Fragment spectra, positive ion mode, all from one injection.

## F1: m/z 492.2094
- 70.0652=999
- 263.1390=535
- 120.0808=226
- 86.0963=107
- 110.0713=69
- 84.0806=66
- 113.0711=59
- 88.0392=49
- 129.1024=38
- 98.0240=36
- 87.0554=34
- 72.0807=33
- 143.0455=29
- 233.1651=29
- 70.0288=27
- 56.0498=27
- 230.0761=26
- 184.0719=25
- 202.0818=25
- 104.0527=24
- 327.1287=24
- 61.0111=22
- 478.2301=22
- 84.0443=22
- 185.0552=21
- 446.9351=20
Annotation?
Ion formula C22H30N5O8+; adduct and structure open. Confidence 1.00. RT 224 s.
Peak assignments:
70.0652 C4H8N+
84.0806 C5H10N+
86.0963 C5H12N+
88.0392 C3H6NO2+
110.0713 C5H8N3+
113.0711 C5H9N2O+
120.0808 C8H10N+
263.1390 C14H19N2O3+

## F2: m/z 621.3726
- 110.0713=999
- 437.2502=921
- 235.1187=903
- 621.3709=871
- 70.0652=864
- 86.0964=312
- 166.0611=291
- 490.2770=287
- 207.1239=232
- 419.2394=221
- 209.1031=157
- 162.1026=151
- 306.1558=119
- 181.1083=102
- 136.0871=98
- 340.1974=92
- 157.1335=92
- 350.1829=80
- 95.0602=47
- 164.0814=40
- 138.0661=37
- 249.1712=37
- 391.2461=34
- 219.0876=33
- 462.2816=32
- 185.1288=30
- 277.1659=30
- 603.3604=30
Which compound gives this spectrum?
Ion C29H49N8O7+, likely [M+H]+ of C29H48N8O7; structure open. Confidence 0.98. RT 224 s.
Peak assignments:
70.0652 C4H8N+
86.0964 C5H12N+
95.0602 C5H7N2+
110.0713 C5H8N3+
136.0871 C7H10N3+
157.1335 C8H17N2O+
162.1026 C9H12N3+
166.0611 C7H8N3O2+
181.1083 C8H13N4O+
207.1239 C10H15N4O+
209.1031 C9H13N4O2+
235.1187 C11H15N4O2+
340.1974 C15H26N5O4+
350.1829 C16H24N5O4+
419.2394 C20H31N6O4+
437.2502 C20H33N6O5+ (C9H16N2O2 lost)
490.2770 C23H36N7O5+ (C6H13NO2 lost)
621.3709 precursor

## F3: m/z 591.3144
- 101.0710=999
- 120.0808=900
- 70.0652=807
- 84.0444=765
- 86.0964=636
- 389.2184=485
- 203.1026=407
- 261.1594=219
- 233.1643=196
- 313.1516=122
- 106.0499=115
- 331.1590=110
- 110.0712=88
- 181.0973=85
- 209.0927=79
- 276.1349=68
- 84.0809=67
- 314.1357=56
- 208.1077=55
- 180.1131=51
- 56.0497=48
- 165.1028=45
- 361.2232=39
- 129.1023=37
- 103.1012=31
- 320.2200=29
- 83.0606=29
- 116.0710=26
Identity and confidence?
Ion C28H43N6O8+, likely [M+H]+ of C28H42N6O8; structure open. Class: Polypeptides. Confidence 1.00. RT 225 s.
Peak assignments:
56.0497 C3H6N+
70.0652 C4H8N+
84.0444 C4H6NO+
84.0809 C5H10N+
86.0964 C5H12N+
101.0710 C4H9N2O+
106.0499 C3H8NO3+
110.0712 C5H8N3+
120.0808 C8H10N+
165.1028 C9H13N2O+
180.1131 C9H14N3O+
181.0973 C9H13N2O2+
203.1026 C8H15N2O4+
208.1077 C10H14N3O2+
209.0927 C10H13N2O3+
233.1643 C14H21N2O+
261.1594 C15H21N2O2+
276.1349 C14H18N3O3+
Structure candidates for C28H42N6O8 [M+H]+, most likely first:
CC(C)CC(N)C(=O)NC(Cc1ccccc1)C(=O)NC(CCC(N)=O)C(=O)N1CCCC1C(=O)NC(CO)C(=O)O (in silico) 0.13
none of these 0.87

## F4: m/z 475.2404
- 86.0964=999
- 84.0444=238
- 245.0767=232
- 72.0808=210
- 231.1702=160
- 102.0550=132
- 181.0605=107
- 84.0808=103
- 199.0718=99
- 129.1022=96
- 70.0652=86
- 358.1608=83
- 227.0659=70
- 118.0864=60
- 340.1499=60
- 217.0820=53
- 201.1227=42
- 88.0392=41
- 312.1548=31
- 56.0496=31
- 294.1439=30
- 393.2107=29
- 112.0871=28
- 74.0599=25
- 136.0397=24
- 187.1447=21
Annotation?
Ion C20H35N4O9+, likely [M+H]+ of C20H34N4O9; structure open. Class: Polypeptides. Confidence 0.99. RT 225 s.
Peak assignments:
70.0652 C4H8N+
72.0808 C4H10N+
84.0444 C4H6NO+
84.0808 C5H10N+
86.0964 C5H12N+
88.0392 C3H6NO2+
102.0550 C4H8NO2+
118.0864 C5H12NO2+
129.1022 C6H13N2O+
181.0605 C8H9N2O3+
199.0718 C8H11N2O4+
201.1227 C9H17N2O3+
217.0820 C8H13N2O5+
227.0659 C9H11N2O5+
231.1702 C11H23N2O3+
245.0767 C9H13N2O6+
340.1499 C15H22N3O6+ (C5H13NO3 lost)
358.1608 C15H24N3O7+ (C5H11NO2 lost)

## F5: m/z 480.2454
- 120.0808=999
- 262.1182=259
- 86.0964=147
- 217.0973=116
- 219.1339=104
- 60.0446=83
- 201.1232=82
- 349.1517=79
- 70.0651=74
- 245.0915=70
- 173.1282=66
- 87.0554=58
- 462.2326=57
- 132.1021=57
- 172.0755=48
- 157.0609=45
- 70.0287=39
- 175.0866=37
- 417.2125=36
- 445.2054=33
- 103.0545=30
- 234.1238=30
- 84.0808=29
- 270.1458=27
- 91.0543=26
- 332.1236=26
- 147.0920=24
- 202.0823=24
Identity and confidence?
Ion C22H34N5O7+, likely [M+H]+ of C22H33N5O7; structure open. Confidence 1.00. RT 225 s.
Peak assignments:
60.0446 C2H6NO+
70.0651 C4H8N+
86.0964 C5H12N+
87.0554 C3H7N2O+
120.0808 C8H10N+
132.1021 C6H14NO2+
157.0609 C6H9N2O3+
172.0755 C11H10NO+
173.1282 C8H17N2O2+
201.1232 C9H17N2O3+
217.0973 C12H13N2O2+
219.1339 C9H19N2O4+
245.0915 C13H13N2O3+
262.1182 C13H16N3O3+
Structure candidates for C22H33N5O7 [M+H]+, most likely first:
CCC(C)C(NC(=O)C(CO)NC(=O)C(CC(N)=O)NC(=O)C(N)Cc1ccccc1)C(=O)O (in silico) 0.19
CC(C)CC(NC(=O)C(CO)NC(=O)C(CC(N)=O)NC(=O)C(N)Cc1ccccc1)C(=O)O (in silico) 0.03
none of these 0.78

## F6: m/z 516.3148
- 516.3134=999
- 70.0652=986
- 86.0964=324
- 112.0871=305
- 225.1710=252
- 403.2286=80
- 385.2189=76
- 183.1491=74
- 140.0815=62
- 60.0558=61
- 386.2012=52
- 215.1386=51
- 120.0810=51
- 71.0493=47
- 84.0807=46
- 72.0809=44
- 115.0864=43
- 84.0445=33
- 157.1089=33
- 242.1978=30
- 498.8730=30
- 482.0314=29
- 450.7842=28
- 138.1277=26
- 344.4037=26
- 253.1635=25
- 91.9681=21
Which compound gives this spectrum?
Ion C22H42N7O7+, likely [M+H]+ of C22H41N7O7; structure open. Confidence 0.95. RT 225 s.
Peak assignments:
70.0652 C4H8N+
71.0493 C4H7O+
72.0809 C4H10N+
84.0807 C5H10N+
86.0964 C5H12N+
112.0871 C5H10N3+
115.0864 C5H11N2O+
120.0810 C8H10N+
140.0815 C6H10N3O+
183.1491 C10H19N2O+
215.1386 C10H19N2O3+
225.1710 C11H21N4O+
385.2189 C16H29N6O5+ (C6H13NO2 lost)
403.2286 C16H31N6O6+ (C6H11NO lost)
516.3134 precursor

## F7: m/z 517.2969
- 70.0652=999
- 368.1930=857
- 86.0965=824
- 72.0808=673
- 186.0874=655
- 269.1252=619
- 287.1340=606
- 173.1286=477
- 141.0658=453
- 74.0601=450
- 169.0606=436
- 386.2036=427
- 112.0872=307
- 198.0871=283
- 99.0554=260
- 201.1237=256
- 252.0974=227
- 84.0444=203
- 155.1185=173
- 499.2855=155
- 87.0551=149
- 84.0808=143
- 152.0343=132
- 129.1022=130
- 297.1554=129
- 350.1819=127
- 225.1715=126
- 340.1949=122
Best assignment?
Ion C22H41N6O8+, likely [M+H]+ of C22H40N6O8; structure open. Confidence 0.97. RT 226 s.
Peak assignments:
70.0652 C4H8N+
72.0808 C4H10N+
74.0601 C3H8NO+
84.0444 C4H6NO+
84.0808 C5H10N+
86.0965 C5H12N+
87.0551 C3H7N2O+
99.0554 C4H7N2O+
112.0872 C5H10N3+
129.1022 C6H13N2O+
141.0658 C6H9N2O2+
152.0343 C7H6NO3+
155.1185 C8H15N2O+
169.0606 C7H9N2O3+
173.1286 C8H17N2O2+
186.0874 C7H12N3O3+
198.0871 C8H12N3O3+
201.1237 C9H17N2O3+
225.1715 C11H21N4O+
252.0974 C11H14N3O4+
269.1252 C11H17N4O4+
287.1340 C11H19N4O5+
350.1819 C15H28NO8+ (C7H13N5 lost)
368.1930 C16H26N5O5+ (C6H15NO3 lost)
386.2036 C16H28N5O6+ (C6H13NO2 lost)
499.2855 C22H39N6O7+ (H2O lost)

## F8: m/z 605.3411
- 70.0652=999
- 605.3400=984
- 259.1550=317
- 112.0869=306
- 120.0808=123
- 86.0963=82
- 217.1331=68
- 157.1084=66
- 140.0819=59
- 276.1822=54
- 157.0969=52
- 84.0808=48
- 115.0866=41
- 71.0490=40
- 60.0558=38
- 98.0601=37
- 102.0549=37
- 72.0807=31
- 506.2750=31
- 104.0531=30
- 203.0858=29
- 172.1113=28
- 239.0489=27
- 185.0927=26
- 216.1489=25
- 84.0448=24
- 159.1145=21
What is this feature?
Ion C28H45N8O7+, likely [M+H]+ of C28H44N8O7; structure open. Confidence 0.96. RT 227 s.
Peak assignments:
70.0652 C4H8N+
71.0490 C4H7O+
84.0808 C5H10N+
86.0963 C5H12N+
112.0869 C5H10N3+
115.0866 C5H11N2O+
120.0808 C8H10N+
140.0819 C6H10N3O+
157.0969 C7H13N2O2+
157.1084 C6H13N4O+
217.1331 C13H17N2O+
276.1822 C14H22N5O+
605.3400 precursor
Structure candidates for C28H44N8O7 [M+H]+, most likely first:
CC(C)C(NC(=O)C(CO)NC(=O)C1CCCN1C(=O)C(Cc1ccccc1)NC(=O)C(N)CCCNC(=N)N)C(=O)O (in silico) 0.21
none of these 0.79

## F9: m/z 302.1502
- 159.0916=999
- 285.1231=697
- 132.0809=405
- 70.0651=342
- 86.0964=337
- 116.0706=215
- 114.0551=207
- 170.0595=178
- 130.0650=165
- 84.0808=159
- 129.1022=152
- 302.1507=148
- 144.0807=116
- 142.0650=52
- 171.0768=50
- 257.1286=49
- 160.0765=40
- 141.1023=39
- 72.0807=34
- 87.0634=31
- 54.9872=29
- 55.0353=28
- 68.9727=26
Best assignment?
C16H19N3O3, [M+H]+: trp-pro or an isomer (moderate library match). NC(Cc1c[nH]c2ccccc12)C(=O)N1CCCC1C(=O)O. RT 228 s.
Peak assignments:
132.0809 C9H10N+ (C7H10N2O3 lost)
144.0807 C10H10N+ (C6H10N2O3 lost)
159.0916 C10H11N2+ (C6H9NO3 lost)
170.0595 C11H8NO+ (C5H12N2O2 lost)
257.1286 C15H17N2O2+ (CH3NO lost)
285.1231 C16H17N2O3+ (NH3 lost)
302.1507 precursor

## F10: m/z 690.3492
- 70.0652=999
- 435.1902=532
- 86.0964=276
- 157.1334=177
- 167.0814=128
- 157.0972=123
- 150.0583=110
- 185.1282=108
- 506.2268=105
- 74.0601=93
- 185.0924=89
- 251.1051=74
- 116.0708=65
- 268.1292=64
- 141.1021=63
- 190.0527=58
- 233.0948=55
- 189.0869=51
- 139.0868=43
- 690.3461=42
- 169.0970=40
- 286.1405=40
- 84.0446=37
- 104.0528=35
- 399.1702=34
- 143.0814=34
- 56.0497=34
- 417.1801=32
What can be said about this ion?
Ion C29H52N7O10S+, likely [M+H]+ of C29H51N7O10S; structure open. Confidence 0.95. RT 229 s.
Peak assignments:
70.0652 C4H8N+
74.0601 C3H8NO+
86.0964 C5H12N+
116.0708 C5H10NO2+
139.0868 C7H11N2O+
141.1021 C7H13N2O+
150.0583 C5H12NO2S+
157.0972 C7H13N2O2+
157.1334 C8H17N2O+
167.0814 C8H11N2O2+
169.0970 C8H13N2O2+
185.0924 C8H13N2O3+
185.1282 C9H17N2O2+
189.0869 C7H13N2O4+
190.0527 C7H12NO3S+
233.0948 C9H17N2O3S+
268.1292 C12H18N3O4+
435.1902 C17H31N4O7S+
506.2268 C20H36N5O8S+ (C9H16N2O2 lost)
690.3461 precursor

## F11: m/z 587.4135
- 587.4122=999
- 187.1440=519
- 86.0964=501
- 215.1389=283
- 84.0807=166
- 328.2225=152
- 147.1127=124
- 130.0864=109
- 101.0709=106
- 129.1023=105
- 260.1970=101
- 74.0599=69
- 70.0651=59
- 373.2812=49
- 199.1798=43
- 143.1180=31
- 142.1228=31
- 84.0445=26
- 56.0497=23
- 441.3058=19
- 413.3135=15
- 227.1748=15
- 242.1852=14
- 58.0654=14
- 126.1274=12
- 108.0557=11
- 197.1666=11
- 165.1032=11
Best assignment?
Ion C28H55N6O7+, likely [M+H]+ of C28H54N6O7; structure open. Confidence 0.95. RT 230 s.
Peak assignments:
56.0497 C3H6N+
70.0651 C4H8N+
74.0599 C3H8NO+
84.0445 C4H6NO+
84.0807 C5H10N+
86.0964 C5H12N+
101.0709 C4H9N2O+
129.1023 C6H13N2O+
130.0864 C6H12NO2+
142.1228 C8H16NO+
143.1180 C7H15N2O+
147.1127 C6H15N2O2+
187.1440 C9H19N2O2+
199.1798 C11H23N2O+
215.1389 C10H19N2O3+
260.1970 C12H26N3O3+
328.2225 C16H30N3O4+
373.2812 C18H37N4O4+
587.4122 precursor

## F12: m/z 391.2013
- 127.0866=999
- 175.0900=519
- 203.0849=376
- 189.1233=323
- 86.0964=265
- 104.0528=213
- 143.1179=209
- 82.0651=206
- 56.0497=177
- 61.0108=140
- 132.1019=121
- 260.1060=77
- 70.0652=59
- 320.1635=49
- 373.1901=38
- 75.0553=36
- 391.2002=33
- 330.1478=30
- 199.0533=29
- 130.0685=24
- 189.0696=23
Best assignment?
Ion C16H31N4O5S+, likely [M+H]+ of C16H30N4O5S; structure open. Class: Polypeptides. Confidence 0.99. RT 230 s.
Peak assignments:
56.0497 C3H6N+
61.0108 C2H5S+
70.0652 C4H8N+
82.0651 C5H8N+
86.0964 C5H12N+
104.0528 C4H10NS+
127.0866 C6H11N2O+
132.1019 C6H14NO2+
143.1179 C7H15N2O+
175.0900 C7H15N2OS+
189.1233 C8H17N2O3+
260.1060 C10H18N3O3S+ (C6H13NO2 lost)
320.1635 C13H26N3O4S+ (C3H5NO lost)
391.2002 precursor

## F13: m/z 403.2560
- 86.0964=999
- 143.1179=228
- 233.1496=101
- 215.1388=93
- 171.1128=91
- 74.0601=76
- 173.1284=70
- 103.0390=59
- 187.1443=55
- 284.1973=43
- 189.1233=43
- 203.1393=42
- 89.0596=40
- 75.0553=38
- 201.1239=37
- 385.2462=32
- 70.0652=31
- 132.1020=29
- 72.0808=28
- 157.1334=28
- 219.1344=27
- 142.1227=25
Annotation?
Ion C18H35N4O6+, likely [M+H]+ of C18H34N4O6; structure open. Confidence 0.96. RT 230 s.
Peak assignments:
74.0601 C3H8NO+
86.0964 C5H12N+
103.0390 C4H7O3+
143.1179 C7H15N2O+
171.1128 C8H15N2O2+
173.1284 C8H17N2O2+
187.1443 C9H19N2O2+
189.1233 C8H17N2O3+
203.1393 C9H19N2O3+
215.1388 C10H19N2O3+ (C8H16N2O3 lost)
233.1496 C10H21N2O4+ (C8H14N2O2 lost)
284.1973 C14H26N3O3+ (C4H9NO3 lost)

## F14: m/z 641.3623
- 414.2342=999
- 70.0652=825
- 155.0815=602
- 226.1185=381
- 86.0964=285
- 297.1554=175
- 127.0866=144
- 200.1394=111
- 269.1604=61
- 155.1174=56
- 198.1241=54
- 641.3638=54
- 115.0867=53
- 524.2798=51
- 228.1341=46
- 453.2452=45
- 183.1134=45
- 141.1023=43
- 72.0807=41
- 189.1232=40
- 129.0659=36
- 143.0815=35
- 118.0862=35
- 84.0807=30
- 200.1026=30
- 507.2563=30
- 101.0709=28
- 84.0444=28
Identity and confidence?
Ion C28H49N8O9+, likely [M+H]+ of C28H48N8O9; structure open. Class: Carboxylic acids and derivatives. Confidence 0.99. RT 232 s.
Peak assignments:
70.0652 C4H8N+
72.0807 C4H10N+
86.0964 C5H12N+
115.0867 C5H11N2O+
127.0866 C6H11N2O+
141.1023 C7H13N2O+
155.0815 C7H11N2O2+
155.1174 C8H15N2O+
183.1134 C9H15N2O2+
198.1241 C9H16N3O2+
200.1394 C9H18N3O2+
226.1185 C10H16N3O3+
228.1341 C10H18N3O3+
414.2342 C18H32N5O6+
453.2452 C20H33N6O6+ (C8H16N2O3 lost)
641.3638 precursor

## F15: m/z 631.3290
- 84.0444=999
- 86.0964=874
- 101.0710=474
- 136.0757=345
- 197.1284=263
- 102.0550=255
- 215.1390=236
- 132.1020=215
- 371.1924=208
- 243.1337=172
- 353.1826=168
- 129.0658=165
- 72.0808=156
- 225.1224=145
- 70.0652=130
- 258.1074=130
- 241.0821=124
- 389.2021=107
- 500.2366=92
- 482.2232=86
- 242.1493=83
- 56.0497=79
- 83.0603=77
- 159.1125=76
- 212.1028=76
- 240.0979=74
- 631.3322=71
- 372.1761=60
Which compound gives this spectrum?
Ion C27H47N6O11+, likely [M+H]+ of C27H46N6O11; structure open. Confidence 0.92. RT 233 s.
Peak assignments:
56.0497 C3H6N+
70.0652 C4H8N+
72.0808 C4H10N+
83.0603 C4H7N2+
84.0444 C4H6NO+
86.0964 C5H12N+
101.0710 C4H9N2O+
102.0550 C4H8NO2+
129.0658 C5H9N2O2+
132.1020 C6H14NO2+
136.0757 C8H10NO+
159.1125 C7H15N2O2+
197.1284 C10H17N2O2+
212.1028 C9H14N3O3+
215.1390 C10H19N2O3+
240.0979 C10H14N3O4+
241.0821 C10H13N2O5+
242.1493 C11H20N3O3+
243.1337 C11H19N2O4+
353.1826 C16H25N4O5+
372.1761 C16H26N3O7+
482.2232 C21H32N5O8+ (C6H15NO3 lost)
631.3322 precursor

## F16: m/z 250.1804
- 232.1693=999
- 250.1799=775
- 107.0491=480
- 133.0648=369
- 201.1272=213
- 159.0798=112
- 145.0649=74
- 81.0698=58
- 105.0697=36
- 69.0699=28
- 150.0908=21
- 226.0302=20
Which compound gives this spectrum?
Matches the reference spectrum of N,O-Didesvenlafaxine. Formula C15H23NO2, ion [M+H]+, structure CNCC(c1ccc(O)cc1)C1(O)CCCCC1. RT 233 s.
Peak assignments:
69.0699 C5H9+ (C10H15NO2 lost)
81.0698 C6H9+ (C9H15NO2 lost)
107.0491 C7H7O+ (C8H17NO lost)
133.0648 C9H9O+ (C6H15NO lost)
150.0908 C9H12NO+ (C6H12O lost)
201.1272 C14H17O+ (CH7NO lost)
232.1693 C15H22NO+ (H2O lost)
250.1799 precursor

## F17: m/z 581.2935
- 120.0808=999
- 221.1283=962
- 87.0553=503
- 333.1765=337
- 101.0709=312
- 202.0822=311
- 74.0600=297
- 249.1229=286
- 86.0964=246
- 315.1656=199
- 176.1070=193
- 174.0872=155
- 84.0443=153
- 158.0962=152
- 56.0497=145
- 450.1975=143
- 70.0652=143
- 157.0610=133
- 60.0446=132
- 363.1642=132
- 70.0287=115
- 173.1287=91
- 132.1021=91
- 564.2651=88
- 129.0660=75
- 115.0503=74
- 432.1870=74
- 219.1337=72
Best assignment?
Ion C26H41N6O9+, likely [M+H]+ of C26H40N6O9; structure open. Confidence 0.99. RT 233 s.
Peak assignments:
56.0497 C3H6N+
60.0446 C2H6NO+
70.0287 C3H4NO+
70.0652 C4H8N+
74.0600 C3H8NO+
84.0443 C4H6NO+
86.0964 C5H12N+
87.0553 C3H7N2O+
101.0709 C4H9N2O+
115.0503 C4H7N2O2+
120.0808 C8H10N+
129.0660 C5H9N2O2+
132.1021 C6H14NO2+
157.0610 C6H9N2O3+
158.0962 C11H12N+
173.1287 C8H17N2O2+
174.0872 C6H12N3O3+
176.1070 C11H14NO+
202.0822 C7H12N3O4+
219.1337 C9H19N2O4+
221.1283 C12H17N2O2+
249.1229 C13H17N2O3+
333.1765 C13H25N4O6+
363.1642 C16H27O9+
432.1870 C20H26N5O6+ (C6H15NO3 lost)
450.1975 C20H28N5O7+ (C6H13NO2 lost)
564.2651 C26H38N5O9+ (NH3 lost)

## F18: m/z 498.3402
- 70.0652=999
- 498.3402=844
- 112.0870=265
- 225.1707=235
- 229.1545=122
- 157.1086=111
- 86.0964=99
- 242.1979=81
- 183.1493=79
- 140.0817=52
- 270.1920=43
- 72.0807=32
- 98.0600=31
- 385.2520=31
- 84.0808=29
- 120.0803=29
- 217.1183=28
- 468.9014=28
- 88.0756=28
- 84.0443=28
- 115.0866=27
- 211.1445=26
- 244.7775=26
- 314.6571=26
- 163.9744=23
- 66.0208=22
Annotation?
Ion C23H44N7O5+, likely [M+H]+ of C23H43N7O5; structure open. Confidence 0.96. RT 233 s.
Peak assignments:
70.0652 C4H8N+
86.0964 C5H12N+
112.0870 C5H10N3+
140.0817 C6H10N3O+
157.1086 C6H13N4O+
183.1493 C10H19N2O+
225.1707 C11H21N4O+
229.1545 C11H21N2O3+
242.1979 C11H24N5O+
270.1920 C12H24N5O2+
498.3402 precursor

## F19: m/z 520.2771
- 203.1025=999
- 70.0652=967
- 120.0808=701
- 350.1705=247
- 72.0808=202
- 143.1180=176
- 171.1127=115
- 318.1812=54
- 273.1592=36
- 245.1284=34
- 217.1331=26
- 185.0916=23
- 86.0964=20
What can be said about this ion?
Ion C25H38N5O7+, likely [M+H]+ of C25H37N5O7; structure open. Class: Polypeptides. Confidence 1.00. RT 233 s.
Peak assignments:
70.0652 C4H8N+
72.0808 C4H10N+
120.0808 C8H10N+
143.1180 C7H15N2O+
171.1127 C8H15N2O2+
203.1025 C8H15N2O4+
318.1812 C17H24N3O3+
350.1705 C17H24N3O5+ (C8H14N2O2 lost)
Structure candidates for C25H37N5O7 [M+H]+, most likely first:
CC(N)C(=O)NC(C(=O)NC(Cc1ccccc1)C(=O)N1CCCC1C(=O)NC(CO)C(=O)O)C(C)C (in silico) 0.14
none of these 0.86

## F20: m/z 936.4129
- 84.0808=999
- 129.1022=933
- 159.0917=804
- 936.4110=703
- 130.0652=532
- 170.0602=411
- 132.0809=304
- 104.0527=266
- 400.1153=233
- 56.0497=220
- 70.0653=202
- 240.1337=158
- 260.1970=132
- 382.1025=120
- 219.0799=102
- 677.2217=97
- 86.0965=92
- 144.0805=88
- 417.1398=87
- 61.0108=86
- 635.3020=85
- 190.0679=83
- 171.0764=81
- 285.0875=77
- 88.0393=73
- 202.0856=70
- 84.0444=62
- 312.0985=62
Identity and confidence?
Ion C41H62N9O14S+, likely [M+H]+ of C41H61N9O14S; structure open. Confidence 0.92. RT 233 s.
Peak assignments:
56.0497 C3H6N+
61.0108 C2H5S+
70.0653 C4H8N+
84.0444 C4H6NO+
84.0808 C5H10N+
86.0965 C5H12N+
88.0393 C3H6NO2+
104.0527 C4H10NS+
129.1022 C6H13N2O+
130.0652 C9H8N+
132.0809 C9H10N+
144.0805 C10H10N+
159.0917 C10H11N2+
171.0764 C7H11N2O3+
202.0856 C12H12NO2+
240.1337 C11H18N3O3+
260.1970 C12H26N3O3+
936.4110 precursor

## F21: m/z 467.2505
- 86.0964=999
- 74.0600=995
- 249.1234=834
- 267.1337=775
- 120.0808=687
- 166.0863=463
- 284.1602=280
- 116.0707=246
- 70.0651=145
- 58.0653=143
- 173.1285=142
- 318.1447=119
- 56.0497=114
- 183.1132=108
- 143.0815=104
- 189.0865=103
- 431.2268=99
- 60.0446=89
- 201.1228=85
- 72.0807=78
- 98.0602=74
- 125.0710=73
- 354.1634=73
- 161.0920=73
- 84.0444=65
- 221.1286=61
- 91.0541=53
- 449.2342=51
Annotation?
Ion C22H35N4O7+, likely [M+H]+ of C22H34N4O7; structure open. Confidence 0.99. RT 234 s.
Peak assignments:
56.0497 C3H6N+
58.0653 C3H8N+
60.0446 C2H6NO+
70.0651 C4H8N+
72.0807 C4H10N+
74.0600 C3H8NO+
84.0444 C4H6NO+
86.0964 C5H12N+
91.0541 C7H7+
98.0602 C5H8NO+
116.0707 C5H10NO2+
120.0808 C8H10N+
125.0710 C6H9N2O+
143.0815 C6H11N2O2+
161.0920 C6H13N2O3+
166.0863 C9H12NO2+
173.1285 C8H17N2O2+
183.1132 C9H15N2O2+
189.0865 C7H13N2O4+
201.1228 C9H17N2O3+
221.1286 C12H17N2O2+
249.1234 C13H17N2O3+
267.1337 C13H19N2O4+
284.1602 C13H22N3O4+ (C9H13NO3 lost)
318.1447 C16H20N3O4+ (C6H15NO3 lost)
Structure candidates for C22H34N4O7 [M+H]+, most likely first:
CC(C)CC(N)C(=O)NC(CO)C(=O)NC(C(=O)NC(Cc1ccccc1)C(=O)O)C(C)O (in silico) 0.10
CCC(C)C(N)C(=O)NC(CO)C(=O)NC(C(=O)NC(Cc1ccccc1)C(=O)O)C(C)O (in silico) 0.04
none of these 0.86

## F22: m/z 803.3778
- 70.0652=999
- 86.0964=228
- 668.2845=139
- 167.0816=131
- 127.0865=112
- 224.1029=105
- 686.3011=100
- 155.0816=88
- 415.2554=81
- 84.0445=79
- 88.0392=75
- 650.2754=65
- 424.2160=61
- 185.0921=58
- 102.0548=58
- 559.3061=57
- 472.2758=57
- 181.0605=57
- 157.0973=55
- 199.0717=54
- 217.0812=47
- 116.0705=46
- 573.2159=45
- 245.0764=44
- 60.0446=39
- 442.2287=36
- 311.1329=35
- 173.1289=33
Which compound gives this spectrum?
Ion C33H55N8O15+, likely [M+H]+ of C33H54N8O15; structure open. Class: Polypeptides. Confidence 0.93. RT 234 s.
Peak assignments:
70.0652 C4H8N+
84.0445 C4H6NO+
86.0964 C5H12N+
88.0392 C3H6NO2+
102.0548 C4H8NO2+
116.0705 C5H10NO2+
127.0865 C6H11N2O+
155.0816 C7H11N2O2+
157.0973 C7H13N2O2+
167.0816 C8H11N2O2+
181.0605 C8H9N2O3+
185.0921 C8H13N2O3+
217.0812 C8H13N2O5+
224.1029 C10H14N3O3+
245.0764 C9H13N2O6+
650.2754 C27H44N3O15+ (C6H11N5 lost)
668.2845 C25H44N6O15+•

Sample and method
Organism: Homo sapiens
MS platform: Q Exactive
This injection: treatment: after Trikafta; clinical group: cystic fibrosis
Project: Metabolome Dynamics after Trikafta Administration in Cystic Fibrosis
